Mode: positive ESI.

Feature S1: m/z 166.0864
72.9372 2
84.9598 8
91.9393 3
103.0547 2
104.9481 9
104.9635 3
105.9653 4
106.9640 9
120.0810 100 C8H10N+
131.0495 3
133.9606 3
166.0867 6 C9H12NO2+ precursor
Annotation?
C9H12NO2+; most likely C9H11NO2 as [M+H]+. No structure assigned. RT 301 s. CE 32.

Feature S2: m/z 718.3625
72.0808 48 C4H10N+
84.0444 63 C4H6NO+
86.0965 49 C5H12N+
101.0710 100 C4H9N2O+
102.0552 23 C4H8NO2+
110.0717 29 C5H8N3+
129.1029 18 C6H13N2O+
140.0699 17 C7H10NO2+
185.0924 15 C8H13N2O3+
185.1651 49 C10H21N2O+
195.0759 15 C9H11N2O3+
203.1026 21 C8H15N2O4+
212.1031 28 C9H14N3O3+
213.0879 20
213.1602 35 C11H21N2O2+
230.1124 17 C7H14N6O3+•
231.0985 27
259.0934 19
341.2206 47
442.2700 18 C25H36N3O4+
488.2004 19
506.2114 18
Annotation?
C30H52N7O13+; most likely C30H51N7O13 as [M+H]+. No structure assigned. Class: Carboxylic acids and derivatives. RT 305 s. CE 32.

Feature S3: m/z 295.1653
70.0653 3
72.0807 3
86.0965 11 C5H12N+
87.0552 2
91.0544 3
110.0714 3
119.0492 5 C8H7O+
121.0653 2
132.1022 3
136.0759 100 C8H10NO+
152.1077 3
249.1590 4
254.1249 2
295.1665 10 C15H23N2O4+ precursor
What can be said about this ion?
H-Tyr-Leu-OH, CC(C)CC(NC(=O)C(N)Cc1ccc(O)cc1)C(=O)O or a close isomer (C15H22N2O4, [M+H]+). Class: Carboxylic acids and derivatives. RT 307 s. CE 32.
Ranked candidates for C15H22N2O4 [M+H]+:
- H-Tyr-Leu-OH, CC(C)CC(NC(=O)C(N)Cc1ccc(O)cc1)C(=O)O 0.39
- H-Tyr-Ile-OH, CCC(C)C(NC(=O)C(N)Cc1ccc(O)cc1)C(=O)O 0.09
- not listed 0.52

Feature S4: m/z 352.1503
84.0446 5 C4H6NO+
86.0962 2
110.0718 2
120.0810 100 C8H10N+
130.0496 2
186.0918 3
223.1079 31 C11H15N2O3+
277.1192 6 C14H17N2O4+
What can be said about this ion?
C16H22N3O6+; most likely C16H21N3O6 as [M+H]+. No structure assigned. Class: Carboxylic acids and derivatives. RT 311 s. CE 32.
Ranked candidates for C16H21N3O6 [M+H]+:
- NC(CCC(=O)NC(Cc1ccccc1)C(=O)NCC(=O)O)C(=O)O (in silico) 0.20
- Glu-Phe-Gly, NC(CCC(=O)O)C(=O)NC(Cc1ccccc1)C(=O)NCC(=O)O 0.04
- Gly-Phe-Glu, NCC(=O)NC(Cc1ccccc1)C(=O)NC(CCC(=O)O)C(=O)O 0.03
- not listed 0.73

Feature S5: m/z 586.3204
70.0653 11 C4H8N+
72.0809 4 C4H10N+
84.0449 5 C4H6NO+
84.0809 42 C5H10N+
86.0964 9 C5H12N+
110.0716 10 C5H8N3+
129.1024 100 C6H13N2O+
140.0704 5 C7H10NO2+
191.0807 5
208.1082 4 C10H14N3O2+
209.0922 4
226.1191 4 C10H16N3O3+
229.1179 4
246.1449 5 C10H20N3O4+
341.1822 12
437.2144 6 C19H29N6O6+
438.1996 8 C19H28N5O7+
455.2249 11 C19H31N6O7+
456.2095 11 C19H30N5O8+
473.2349 4 C19H33N6O8+
569.2897 8
586.3194 56 C25H44N7O9+ precursor
Annotation?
C25H44N7O9+; most likely C25H43N7O9 as [M+H]+. No structure assigned. RT 312 s. CE 32.

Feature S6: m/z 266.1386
60.0811 5 C3H10N+ protonated trimethylamine
85.0285 100 C4H5O2+ acylcarnitine marker
105.0337 8 C7H5O+ benzoyl
123.0441 3 C7H7O2+
144.1019 3 C7H14NO2+
207.0653 32 C11H11O4+
266.1386 65 C14H20NO4+ precursor
Best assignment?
Benzoyl-carnitine, C14H20NO4, [M]+, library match (level 2). SMILES C[N+](C)(C)CC(CC(=O)O)OC(=O)c1ccccc1. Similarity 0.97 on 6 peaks. RT 315 s. CE 32.

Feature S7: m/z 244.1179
69.0701 7 C5H9+
73.0649 2
85.0285 4 C4H5O2+
86.0964 10 C5H12N+
97.0648 2
130.0501 6 C5H8NO3+
142.0500 37 C6H8NO3+
156.0653 3
169.0861 37 C9H13O3+
198.1125 78 C10H16NO3+
244.1186 100 C11H18NO5+ precursor
What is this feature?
The ion is C11H18NO5+. RT 315 s. CE 32.

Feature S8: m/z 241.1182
84.0809 22 C5H10N+
130.0862 15 C6H12NO2+
134.0965 100 C9H12N+
151.1232 3
180.1023 2
183.9113 5
197.1284 67 C10H17N2O2+
210.9897 2
211.0294 2
227.0208 8
229.0016 8
What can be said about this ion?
C11H17N2O4+; most likely C11H16N2O4 as [M+H]+. No structure assigned. Class: Carboxylic acids and derivatives. RT 315 s. CE 32.
Ranked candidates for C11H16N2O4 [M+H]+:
- NC(CCCCn1cccc1C(=O)O)C(=O)O (in silico) 0.12
- not listed 0.88

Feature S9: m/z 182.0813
55.9347 7
71.9293 8
72.9373 9
89.9401 12
90.9480 10
91.0542 4 C7H7+
102.9478 13
104.9636 8
105.9350 38
107.9506 5
117.9347 8
119.0494 17 C8H7O+
119.9502 6
123.0442 32 C7H7O2+
123.9454 7
131.9495 4
136.0758 100 C8H10NO+
147.0442 17 C9H7O2+
149.9611 34
165.0549 51 C9H9O3+
167.9721 6
182.0817 9 C9H12NO3+ precursor
Annotation?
The ion is C9H12NO3+. Class: Carboxylic acids and derivatives. May be an in-source fragment. RT 320 s. CE 32.

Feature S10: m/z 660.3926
72.0809 31 C4H10N+
84.0445 19 C4H6NO+
84.0809 38 C5H10N+
86.0965 34 C5H12N+
101.0710 11 C4H9N2O+
102.0550 9 C4H8NO2+
110.0715 18 C5H8N3+
129.1024 100 C6H13N2O+
130.0500 6 C5H8NO3+
140.0707 10 C7H10NO2+
147.0764 6 C5H11N2O3+
185.0919 5 C8H13N2O3+
185.1651 20 C10H21N2O+
203.1028 14 C8H15N2O4+
213.1605 7 C11H21N2O2+
231.0970 11 C9H15N2O5+
240.1368 6
359.1930 12 C15H27N4O6+
454.2665 10
472.2765 29 C21H38N5O7+
571.3451 22 C26H47N6O8+
660.3942 22 C29H54N7O10+ precursor
Annotation?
C29H54N7O10+; most likely C29H53N7O10 as [M+H]+. No structure assigned. Class: Carboxylic acids and derivatives. RT 323 s. CE 32.

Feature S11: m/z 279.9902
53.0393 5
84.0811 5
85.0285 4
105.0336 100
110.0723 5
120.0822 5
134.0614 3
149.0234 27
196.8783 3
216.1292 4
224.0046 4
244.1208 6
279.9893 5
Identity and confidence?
No confident match or formula. RT 328 s. CE 32.

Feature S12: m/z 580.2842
60.0445 5 C2H6NO+
70.0653 5 C4H8N+
84.0444 16 C4H6NO+
84.0809 5 C5H10N+
86.0965 20 C5H12N+
101.0710 5 C4H9N2O+
110.0715 100 C5H8N3+
121.0283 10 C7H5O2+
126.0553 6 C6H8NO2+
129.1019 6 C6H13N2O+
138.0655 5 C6H8N3O+
167.0334 5 C8H7O4+
178.1341 20 C10H16N3+
201.1257 11 C12H15N3+•
223.1554 40 C11H19N4O+
251.1505 42 C12H19N4O2+
274.0919 7 C11H16NO7+
290.1606 7
469.2505 8 C19H33N8O6+
552.2913 7 C23H38N9O7+
562.2749 14 C24H36N9O7+
580.2856 35 C24H38N9O8+ precursor
Which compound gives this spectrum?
C24H38N9O8+; most likely C24H37N9O8 as [M+H]+. No structure assigned. Class: Carboxylic acids and derivatives. RT 332 s. CE 32.

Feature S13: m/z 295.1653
86.0965 5 C5H12N+
91.0544 3 C7H7+
119.0493 5 C8H7O+
120.0809 6 C8H10N+
121.0648 2 C8H9O+
132.1013 2 C6H14NO2+
136.0759 100 C8H10NO+
166.0865 5 C9H12NO2+
295.1683 8 C15H23N2O4+ precursor
Which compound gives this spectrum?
Level 2: H-Tyr-Leu-OH | C15H22N2O4 | [M+H]+ | CC(C)CC(NC(=O)C(N)Cc1ccc(O)cc1)C(=O)O Alternative with the same formula: H-Tyr-Ile-OH (CCC(C)C(NC(=O)C(N)Cc1ccc(O)cc1)C(=O)O). Compound class: Carboxylic acids and derivatives. RT 332 s. CE 32.

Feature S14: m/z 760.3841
70.0653 26 C4H8N+
72.0809 71 C4H10N+
84.0445 7 C4H6NO+
102.0551 12 C4H8NO2+
112.0870 17 C5H10N3+
113.0709 6 C5H9N2O+
115.0866 18 C5H11N2O+
183.1130 19 C9H15N2O2+
201.1235 55 C9H17N2O3+
211.1077 7 C10H15N2O3+
229.1184 52 C10H17N2O4+
239.1507 26 C11H19N4O2+
241.1310 15 C12H19NO4+•
259.0934 11
269.1256 6
287.1362 9
368.1915 6 C15H30NO9+
416.1776 16
484.2882 10
532.2730 43
631.3406 6 C26H47N8O10+
760.3848 100 C31H54N9O13+ precursor
What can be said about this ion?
C31H54N9O13+; most likely C31H53N9O13 as [M+H]+. No structure assigned. RT 333 s. CE 32.

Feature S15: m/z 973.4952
70.0652 7 C4H8N+
72.0808 29 C4H10N+
112.0870 6 C5H10N3+
115.0866 5 C5H11N2O+
127.0867 6 C6H11N2O+
141.1023 9 C7H13N2O+
169.0975 9 C8H13N2O2+
183.1129 6 C9H15N2O2+
186.1238 51 C8H16N3O2+
201.1233 8 C9H17N2O3+
211.1080 3 C10H15N2O3+
214.1185 31 C9H16N3O3+
229.1182 10 C10H17N2O4+
239.1501 6
241.1301 4 C10H17N4O3+
259.0924 3 C10H15N2O6+
313.1871 10
416.1769 5
442.2296 7
532.2726 14
956.4682 4 C40H66N11O16+
973.4962 100 C40H69N12O16+ precursor
Best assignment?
C40H69N12O16+; most likely C40H68N12O16 as [M+H]+. No structure assigned. Class: Polypeptides. RT 333 s. CE 32.

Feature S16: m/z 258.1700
60.0810 9 C3H10N+
69.0700 3
85.0285 100 C4H5O2+
97.0651 4 C6H9O+
115.0758 3
144.1016 4 C7H14NO2+
199.0967 22 C10H15O4+
258.1704 73 C13H24NO4+ precursor
Annotation?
acylcarnitine; CAR 6:1; C13H23NO4; [M+H]+. RT 334 s. CE 32.

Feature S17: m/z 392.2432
62.0603 7 C2H8NO+
84.0805 2 C5H10N+
86.0965 1 C5H12N+
110.0710 2
129.1021 1
153.0782 3 C8H11NO2+•
166.0860 2 C9H12NO2+
183.1176 1 C14H15+
185.0965 1 C13H13O+
199.1115 4 C14H15O+
201.1270 1 C14H17O+
211.1124 2 C15H15O+
221.1375 1
222.1480 1
259.1479 2 C20H19+
267.1434 4
277.1598 4 C20H21O+
295.1704 4 C20H23O2+
313.1790 3 C20H25O3+
356.2218 2 C22H30NO3+
374.2324 9 C22H32NO4+
392.2430 100 C22H34NO5+ precursor
Best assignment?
Best ion formula, uncertain: C22H34NO5+. RT 336 s. CE 32.

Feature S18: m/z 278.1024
103.0543 23 C8H7+
107.0491 11 C7H7O+
120.0809 17 C8H10N+
121.0647 2
130.0495 4
131.0282 2
131.0492 31 C9H7O+
149.0595 8 C9H9O2+
186.0908 15 C12H12NO+
205.9865 3
232.0968 100 C13H14NO3+
278.1022 94 C14H16NO5+ precursor
What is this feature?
C14H16NO5+; most likely C14H15NO5 as [M+H]+. No structure assigned. Class: Carboxylic acids and derivatives. RT 337 s. CE 32.
Ranked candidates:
- O=C(O)C1CCC(=O)N1C(Cc1ccccc1)C(=O)O as [M+H]+ (in silico) 0.17
- 2-[[(1R)-1-carboxy-2-phenylethyl]amino]pentanedioic acid, O=C(O)CCC(NC(Cc1ccccc1)C(=O)O)C(=O)O as [M+H-H2O]+ 0.07
- O=C(O)C1CC(=O)N(C(Cc2ccccc2)C(=O)O)C1 as [M+H]+ 0.05
- CC(=CC(=O)O)C(=O)NC(Cc1ccccc1)C(=O)O as [M+H]+ 0.04
- not listed 0.67

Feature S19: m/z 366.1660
58.0657 3
70.0653 4 C4H8N+
72.0809 35 C4H10N+
84.0447 4
86.0602 8 C4H8NO+
110.0711 8 C5H8N3+
120.0807 21 C8H10N+
138.0550 3
144.0806 5 C10H10N+
146.0966 40 C10H12N+
156.0771 3
160.0763 5 C10H10NO+
162.0912 6 C10H12NO+
171.1495 13 C9H19N2O+
186.1252 3
189.1029 5 C11H13N2O+
199.1435 3
233.1285 100 C13H17N2O2+
261.1225 23
279.1343 4 C14H19N2O4+
287.1370 3
335.1706 3
Best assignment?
C17H24N3O6+; most likely C17H23N3O6 as [M+H]+. No structure assigned. RT 337 s. CE 32.

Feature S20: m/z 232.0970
60.0810 2
85.0285 28 C4H5O2+
91.0544 2
100.1126 2
103.0545 5 C8H7+
107.0490 3
120.0812 6 C8H10N+
131.0498 5 C9H7O+
143.0717 6
173.0791 8
183.9121 23
184.0756 3
186.0517 3
186.0914 100 C12H12NO+
199.9434 4
201.9240 5
204.1014 3
213.9592 3
217.9547 9
232.0974 21 C13H14NO3+ precursor
What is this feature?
The ion is C13H14NO3+. RT 337 s. CE 32.

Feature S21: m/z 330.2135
70.0650 14 C4H8N+
84.0437 4 C4H6NO+
84.0807 7 C5H10N+
86.0963 15 C5H12N+
95.0601 7 C5H7N2+
101.0708 4 C4H9N2O+
110.0718 7 C5H8N3+
112.0877 8 C5H10N3+
115.0861 9 C5H11N2O+
116.0704 18 C5H10NO2+
120.0809 5 C8H10N+
130.0864 4 C6H12NO2+
132.1023 10 C6H14NO2+
157.0978 7 C7H13N2O2+
158.0827 8
182.0941 8
187.1447 22 C9H19N2O2+
199.1192 10 C8H15N4O2+
200.1039 5 C8H14N3O3+
217.1298 86 C8H17N4O3+
217.1751 6
330.2143 100 C14H28N5O4+ precursor
What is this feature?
C14H28N5O4+; most likely C14H27N5O4 as [M+H]+. No structure assigned. RT 337 s. CE 32.

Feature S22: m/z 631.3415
70.0653 18 C4H8N+
72.0809 52 C4H10N+
84.0444 7 C4H6NO+
86.0965 7 C5H12N+
102.0551 7 C4H8NO2+
110.0715 6 C5H8N3+
112.0872 9 C5H10N3+
115.0867 10 C5H11N2O+
142.0978 4 C6H12N3O+
158.0925 6 C6H12N3O2+
175.1195 10 C6H15N4O2+
183.1131 11 C9H15N2O2+
201.1235 31 C9H17N2O3+
229.1184 30 C10H17N2O4+
239.1503 14 C11H19N4O2+
274.1878 17 C11H24N5O3+
287.1352 20 C11H19N4O5+
386.2039 6
403.2303 41
484.2891 4 C21H38N7O6+
502.2990 16 C21H40N7O7+
631.3411 100 C26H47N8O10+ precursor
What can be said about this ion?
C26H47N8O10+; most likely C26H46N8O10 as [M+H]+. No structure assigned. RT 338 s. CE 32.
Ranked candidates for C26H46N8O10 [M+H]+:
- CC(C)C(NC(=O)C(N)CCC(=O)O)C(=O)NC(C(=O)NC(CCCNC(=N)N)C(=O)NC(CCC(=O)O)C(=O)O)C(C)C (in silico) 0.11
- not listed 0.89

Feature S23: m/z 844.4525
70.0653 11 C4H8N+
72.0809 42 C4H10N+
112.0869 6 C5H10N3+
115.0867 7 C5H11N2O+
127.0870 8 C6H11N2O+
141.1023 11 C7H13N2O+
169.0975 13 C8H13N2O2+
175.1191 7 C6H15N4O2+
183.1136 7 C9H15N2O2+
186.1239 79 C8H16N3O2+
201.1234 11 C9H17N2O3+
214.1186 45 C9H16N3O3+
229.1181 14 C10H17N2O4+
239.1505 9 C11H19N4O2+
274.1877 11 C11H24N5O3+
287.1351 16 C11H19N4O5+
304.1616 4 C11H22N5O5+
313.1871 15
403.2305 24
442.2308 9
715.4109 11 C30H55N10O10+
844.4540 100 C35H62N11O13+ precursor
Identity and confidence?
C35H62N11O13+; most likely C35H61N11O13 as [M+H]+. No structure assigned. RT 338 s. CE 32.
Ranked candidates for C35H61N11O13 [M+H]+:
- CC(C)C(NC(=O)C(N)CC(N)=O)C(=O)NC(C(=O)NC(CCC(=O)O)C(=O)NC(C(=O)NC(CCCNC(=N)N)C(=O)NC(CCC(=O)O)C(=O)O)C(C)C)C(C)C (in silico) 0.13
- not listed 0.87

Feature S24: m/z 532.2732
70.0653 18 C4H8N+
72.0809 18 C4H10N+
84.0445 8 C4H6NO+
86.0964 6 C5H12N+
102.0552 7 C4H8NO2+
110.0716 10 C5H8N3+
112.0872 10 C5H10N3+
115.0866 9 C5H11N2O+
116.0709 4 C5H10NO2+
156.1026 4 C8H14NO2+
158.0928 7 C6H12N3O2+
175.1196 10 C6H15N4O2+
183.1129 23 C9H15N2O2+
201.1237 23 C9H17N2O3+
211.1076 7 C10H15N2O3+
239.1497 5
274.1870 8 C11H24N5O3+
287.1351 20 C11H19N4O5+
385.2204 8 C16H29N6O5+
403.2299 39 C16H31N6O6+
514.2626 7 C21H36N7O8+
532.2731 100 C21H38N7O9+ precursor
Best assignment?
C21H38N7O9+; most likely C21H37N7O9 as [M+H]+. No structure assigned. Class: Polypeptides. RT 338 s. CE 32.
Ranked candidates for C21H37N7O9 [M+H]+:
- CC(C)C(NC(=O)C(N)CCC(=O)O)C(=O)NC(CCCNC(=N)N)C(=O)NC(CCC(=O)O)C(=O)O (in silico) 0.11
- not listed 0.89

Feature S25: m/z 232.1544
85.0284 66 C4H5O2+
101.8861 6
143.0702 16 C7H11O3+
173.0811 25 C8H13O4+
183.9112 23
186.0920 9
194.8025 6
201.9231 11
217.9525 7
232.1552 100 C11H22NO4+ precursor
What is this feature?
The ion is C11H22NO4+. RT 342 s. CE 32.

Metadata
Sample origin: Homo sapiens
MS platform: Thermo Q Exactive HF-X Orbitrap
Run details: clinical group: low semen quality; material: seminal plasma; birth outcome: Not-live birth; seminal quality: LSQ; chromatography: Reversed phase; Acquity UPLC HSS T3 C18 (100 x 2.1mm, 1.8um)
Study: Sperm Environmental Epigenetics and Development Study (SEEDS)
